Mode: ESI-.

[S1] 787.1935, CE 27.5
strong (>30%): 151.003 178.998 271.025 287.020 315.015
medium (5-30%): 107.013 139.003 187.039 203.034 [C11H7O4-] 215.034 [C12H7O4-] 243.029 [C13H7O5-] 259.025 [C13H7O6-] 299.020 300.027 [C15H8O7-•] 316.019 332.017 [C15H8O9-•] 769.184 [C33H37O21- loss of H2O] 787.192 [precursor]
ID: Ion formula C33H39O22-; adduct and structure open. Likely class: Flavonoids.

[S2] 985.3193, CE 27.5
strong (>30%): 255.030 284.033 [C15H8O6-•] 593.151 [C27H29O15-]
medium (5-30%): 99.044 125.023 227.035 [C13H7O4-] 285.038 391.161 [C17H27O10-] 594.153
weak (<5%): 89.023 101.023 151.003 256.034
ID: Likely formula C44H58O25 ([M-H]-, ion C44H57O25-). Likely class: Flavonoids.

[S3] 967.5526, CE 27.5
strong (>30%): 255.233 [C16H31O2-] 483.273 [C22H44O9P-]
medium (5-30%): 78.958 152.995 256.236 484.276
weak (<5%): 227.032
ID: Ion formula C44H89O18P2-; adduct and structure open.

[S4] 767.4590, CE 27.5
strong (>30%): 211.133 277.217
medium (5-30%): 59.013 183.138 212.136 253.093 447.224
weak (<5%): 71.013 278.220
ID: Not annotated.

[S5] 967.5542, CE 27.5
strong (>30%): 152.995 255.233 [C16H31O2-] 483.273 [C22H44O9P-]
medium (5-30%): 78.958 256.236 484.276
weak (<5%): 227.033 277.216 291.196 309.207 397.134
ID: Ion formula C44H89O18P2-; adduct and structure open. Likely class: Glycerophospholipids.

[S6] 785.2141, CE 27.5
strong (>30%): 287.020 315.016 330.038 [C16H10O8-•] 785.214 [precursor]
medium (5-30%): 139.003 165.990 215.035 [C12H7O4-] 242.022 243.029 258.017 259.024 [C13H7O6-] 271.025 285.040 [C15H9O6-] 286.012 301.035 [C15H9O7-] 302.043 [C15H10O7-•] 313.035 [C16H9O7-] 331.045
ID: Likely formula C34H42O21 ([M-H]-, ion C34H41O21-). Likely class: Flavonoids.

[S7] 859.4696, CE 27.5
strong (>30%): 183.138 [C11H19O2-] 251.202 [C16H27O2-] 859.469 [precursor]
medium (5-30%): 61.987 71.013 85.028 87.007 89.023 101.023 113.023 165.127 397.135 [C15H25O12-]
weak (<5%): 73.028 116.927 125.024 [C6H5O3-] 161.044 184.142 227.128
ID: Ion formula C43H71O17-; adduct and structure open.

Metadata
Organism listed for the study: Polygonatum cyrtonema
Acquired on: Q Exactive
Study: Reference metabolome of Polygonatum cyrtonema, several tissues, redundant spectra removed
